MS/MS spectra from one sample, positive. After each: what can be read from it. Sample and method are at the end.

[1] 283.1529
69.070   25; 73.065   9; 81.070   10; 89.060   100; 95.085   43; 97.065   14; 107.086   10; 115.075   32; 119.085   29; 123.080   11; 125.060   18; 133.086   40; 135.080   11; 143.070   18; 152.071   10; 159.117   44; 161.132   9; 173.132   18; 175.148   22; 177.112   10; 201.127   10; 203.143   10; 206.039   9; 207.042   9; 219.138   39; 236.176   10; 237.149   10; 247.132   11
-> Fragment formulas: 219.138 C14H19O2+, 159.117 C12H15+, 133.086 C6H13O3+, 115.075 C6H11O2+, 95.085 C7H11+, 89.060 C4H9O2+. The ion is C15H23O5+. Retention 2.2 min.

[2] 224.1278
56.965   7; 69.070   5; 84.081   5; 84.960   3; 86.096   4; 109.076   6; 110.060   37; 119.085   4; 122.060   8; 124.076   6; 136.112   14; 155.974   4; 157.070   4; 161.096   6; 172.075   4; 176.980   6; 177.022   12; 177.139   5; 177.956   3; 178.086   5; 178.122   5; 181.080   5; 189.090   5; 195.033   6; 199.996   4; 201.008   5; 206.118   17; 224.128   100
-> Main product ions: 206.118 C12H16NO2+, 161.096 C11H13O+, 136.112 C9H14N+, 124.076 C7H10NO+, 122.060 C7H8NO+, 110.060 C6H8NO+. The ion is C12H18NO3+. Retention 2.2 min.

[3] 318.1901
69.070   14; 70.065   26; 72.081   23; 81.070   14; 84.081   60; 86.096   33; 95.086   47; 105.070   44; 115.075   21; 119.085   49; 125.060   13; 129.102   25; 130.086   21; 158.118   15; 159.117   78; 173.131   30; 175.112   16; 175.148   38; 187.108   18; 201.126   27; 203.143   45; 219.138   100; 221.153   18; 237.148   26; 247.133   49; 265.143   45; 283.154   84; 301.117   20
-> The ion is C15H28NO6+. Retention 2.3 min.

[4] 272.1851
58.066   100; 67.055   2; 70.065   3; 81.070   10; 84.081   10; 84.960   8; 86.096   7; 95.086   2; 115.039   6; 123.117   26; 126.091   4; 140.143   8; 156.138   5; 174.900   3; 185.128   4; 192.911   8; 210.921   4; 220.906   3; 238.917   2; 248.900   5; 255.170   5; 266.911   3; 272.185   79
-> C14H26NO4+; most likely C14H25NO4 as [M+H]+. No structure assigned. Class: Fatty Acyls. Retention 2.3 min.
Possible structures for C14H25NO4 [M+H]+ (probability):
COC(=O)CCC(=O)OC1CC(C)(C)NC(C)(C)C1 (0.25)
CC1(C)CC(OC(=O)CCCC(=O)O)CC(C)(C)N1 (0.23)
CC(CC(=O)OC1CC(C)(C)NC(C)(C)C1)C(=O)O (0.04)
not listed (0.48)

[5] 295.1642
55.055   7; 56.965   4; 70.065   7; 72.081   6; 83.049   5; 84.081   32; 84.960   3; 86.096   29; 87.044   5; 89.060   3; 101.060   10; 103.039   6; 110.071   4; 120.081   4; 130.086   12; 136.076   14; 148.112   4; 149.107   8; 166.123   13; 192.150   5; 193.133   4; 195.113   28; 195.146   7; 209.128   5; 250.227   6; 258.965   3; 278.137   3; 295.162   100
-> No confident match or formula. Retention 2.3 min.

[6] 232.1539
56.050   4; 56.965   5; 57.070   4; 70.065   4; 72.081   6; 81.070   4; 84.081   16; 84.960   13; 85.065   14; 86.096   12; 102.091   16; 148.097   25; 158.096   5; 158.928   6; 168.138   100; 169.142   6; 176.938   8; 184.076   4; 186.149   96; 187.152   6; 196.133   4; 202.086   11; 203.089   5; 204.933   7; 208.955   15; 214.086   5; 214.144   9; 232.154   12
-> Fragment formulas: 186.149 C10H20NO2+, 168.138 C10H18NO+, 148.097 C6H14NO3+, 102.091 C5H12NO+, 85.065 C5H9O+, 84.081 C5H10N+. The ion is C11H22NO4+. Retention 2.3 min.

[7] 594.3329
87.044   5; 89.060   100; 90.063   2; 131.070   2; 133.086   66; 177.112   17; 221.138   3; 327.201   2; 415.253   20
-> C24H52NO15+; most likely C24H48O15 as [M+NH4]+. No structure assigned. Retention 2.5 min.
Possible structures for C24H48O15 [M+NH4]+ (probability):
OCCOCCOCCOCCOCCOCCOCCOCCOCCOC1OC(CO)C(O)C(O)C1O (in silico) (0.21)
not listed (0.79)

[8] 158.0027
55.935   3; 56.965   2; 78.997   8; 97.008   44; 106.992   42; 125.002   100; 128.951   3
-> Unassigned. Retention 2.5 min.

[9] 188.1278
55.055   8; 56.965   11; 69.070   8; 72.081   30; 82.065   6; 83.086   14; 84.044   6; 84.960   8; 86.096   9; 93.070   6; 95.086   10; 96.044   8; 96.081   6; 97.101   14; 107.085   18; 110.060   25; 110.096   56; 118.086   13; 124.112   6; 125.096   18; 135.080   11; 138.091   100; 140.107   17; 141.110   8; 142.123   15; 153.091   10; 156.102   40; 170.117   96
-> Main product ions: 170.117 C9H16NO2+, 156.102 C8H14NO2+, 138.091 C8H12NO+, 110.096 C7H12N+, 110.060 C6H8NO+, 72.081 C4H10N+. C9H18NO3+; most likely C9H17NO3 as [M+H]+. No structure assigned. Retention 2.5 min.

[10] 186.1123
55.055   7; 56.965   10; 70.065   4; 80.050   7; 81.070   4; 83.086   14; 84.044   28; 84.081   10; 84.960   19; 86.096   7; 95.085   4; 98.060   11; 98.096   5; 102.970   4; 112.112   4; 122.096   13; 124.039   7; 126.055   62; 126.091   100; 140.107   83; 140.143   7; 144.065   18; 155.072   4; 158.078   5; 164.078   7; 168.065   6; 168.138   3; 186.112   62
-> The ion is C9H16NO3+. Retention 2.5 min.

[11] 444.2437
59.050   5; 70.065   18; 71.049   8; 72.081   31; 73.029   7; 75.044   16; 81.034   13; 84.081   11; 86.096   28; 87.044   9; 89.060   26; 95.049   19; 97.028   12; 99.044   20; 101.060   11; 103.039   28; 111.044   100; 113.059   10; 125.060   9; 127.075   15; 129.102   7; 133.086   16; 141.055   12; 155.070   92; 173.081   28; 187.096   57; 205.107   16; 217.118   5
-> The ion is C18H38NO11+. Class: Organooxygen compounds. Retention 2.5 min.

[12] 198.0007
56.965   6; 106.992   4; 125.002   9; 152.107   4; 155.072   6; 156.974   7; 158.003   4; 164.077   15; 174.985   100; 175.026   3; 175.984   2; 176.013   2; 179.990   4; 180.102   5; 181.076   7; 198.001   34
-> No annotation. Retention 2.5 min.

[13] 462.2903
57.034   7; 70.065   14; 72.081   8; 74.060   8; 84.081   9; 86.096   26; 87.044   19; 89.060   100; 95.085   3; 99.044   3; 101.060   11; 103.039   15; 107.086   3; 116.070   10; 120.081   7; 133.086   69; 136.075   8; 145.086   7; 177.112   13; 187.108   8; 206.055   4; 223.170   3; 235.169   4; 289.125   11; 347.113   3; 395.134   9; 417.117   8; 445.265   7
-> The ion is C19H44NO11+. Retention 2.5 min.

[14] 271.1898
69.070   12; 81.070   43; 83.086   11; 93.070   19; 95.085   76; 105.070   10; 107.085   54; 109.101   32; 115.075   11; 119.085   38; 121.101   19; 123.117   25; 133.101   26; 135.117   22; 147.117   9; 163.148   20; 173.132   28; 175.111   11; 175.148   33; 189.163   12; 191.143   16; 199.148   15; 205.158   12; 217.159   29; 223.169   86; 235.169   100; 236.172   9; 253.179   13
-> Assigned ions: 235.169 C15H23O2+, 223.169 C14H23O2+, 107.085 C8H11+, 95.085 C7H11+. C15H27O4+; most likely C15H26O4 as [M+H]+. No structure assigned. Retention 2.5 min.
Possible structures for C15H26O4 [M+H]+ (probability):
CC1CCC2C(C)(C)CC(C)(CO)C2(O)C1C(=O)O (0.05)
CC1(CO)C(O)CCC2(C)C1CCCC21OCCO1 (0.05)
not listed (0.90)

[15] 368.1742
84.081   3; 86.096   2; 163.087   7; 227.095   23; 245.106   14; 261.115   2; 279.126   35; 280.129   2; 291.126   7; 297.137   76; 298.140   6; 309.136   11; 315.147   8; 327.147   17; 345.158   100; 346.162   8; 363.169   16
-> Unassigned. Retention 2.5 min.

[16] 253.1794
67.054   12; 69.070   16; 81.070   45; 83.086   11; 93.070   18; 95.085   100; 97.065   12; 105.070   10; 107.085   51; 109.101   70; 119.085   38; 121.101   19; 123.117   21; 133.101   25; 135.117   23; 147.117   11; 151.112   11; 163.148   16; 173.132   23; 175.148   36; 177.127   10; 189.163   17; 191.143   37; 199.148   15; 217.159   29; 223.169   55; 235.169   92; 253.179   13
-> C15H25O3+; most likely C15H24O3 as [M+H]+. No structure assigned. Retention 2.5 min.

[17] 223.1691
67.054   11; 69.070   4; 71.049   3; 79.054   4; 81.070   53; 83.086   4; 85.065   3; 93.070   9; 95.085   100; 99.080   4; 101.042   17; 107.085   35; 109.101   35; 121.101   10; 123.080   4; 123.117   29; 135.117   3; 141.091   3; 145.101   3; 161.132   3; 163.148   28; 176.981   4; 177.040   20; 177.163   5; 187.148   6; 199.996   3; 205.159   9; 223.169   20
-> The ion is C14H23O2+. Co-elutes with scan 14, which gives this ion as a fragment: possibly formed in the source. Retention 2.5 min.

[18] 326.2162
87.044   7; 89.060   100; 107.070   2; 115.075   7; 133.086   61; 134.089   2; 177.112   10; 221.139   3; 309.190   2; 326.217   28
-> C14H32NO7+; most likely C14H28O7 as [M+NH4]+. No structure assigned. Retention 2.5 min.
Possible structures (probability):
21-Crown-7, C1COCCOCCOCCOCCOCCOCCO1 as [M+NH4]+ (0.45)
C=COCCOCCOCCOCCOCCOCCO as [M+NH4]+ (0.12)
2-methyl-1,3,6,9,12,15,18-heptaoxacycloicosane, CC1OCCOCCOCCOCCOCCOCCO1 as [M+NH4]+ (0.07)
NCCOCCOCCOCCOCCOCCOCCO as [M+H]+ (0.03)
not listed (0.33)

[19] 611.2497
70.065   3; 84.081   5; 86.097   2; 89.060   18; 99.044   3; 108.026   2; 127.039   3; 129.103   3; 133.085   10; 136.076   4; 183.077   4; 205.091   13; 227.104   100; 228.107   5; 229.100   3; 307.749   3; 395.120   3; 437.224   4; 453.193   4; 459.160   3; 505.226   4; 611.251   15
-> Unassigned. Retention 2.6 min.

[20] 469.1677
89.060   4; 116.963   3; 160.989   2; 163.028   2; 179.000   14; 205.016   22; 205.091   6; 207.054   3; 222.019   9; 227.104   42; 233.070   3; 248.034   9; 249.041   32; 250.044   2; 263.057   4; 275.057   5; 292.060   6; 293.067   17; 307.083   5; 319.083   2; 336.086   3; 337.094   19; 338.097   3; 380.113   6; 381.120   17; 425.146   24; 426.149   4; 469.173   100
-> Unassigned. Retention 2.6 min.

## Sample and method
Sample origin: Homo sapiens
Instrument: Q Exactive
Study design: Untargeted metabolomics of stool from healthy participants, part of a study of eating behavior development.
Run details: clinical group: healthy; method: C18 RP-UHPLC, Q Exactive, positive mode; material: stool; extract: ethanol-water (9:1)
Data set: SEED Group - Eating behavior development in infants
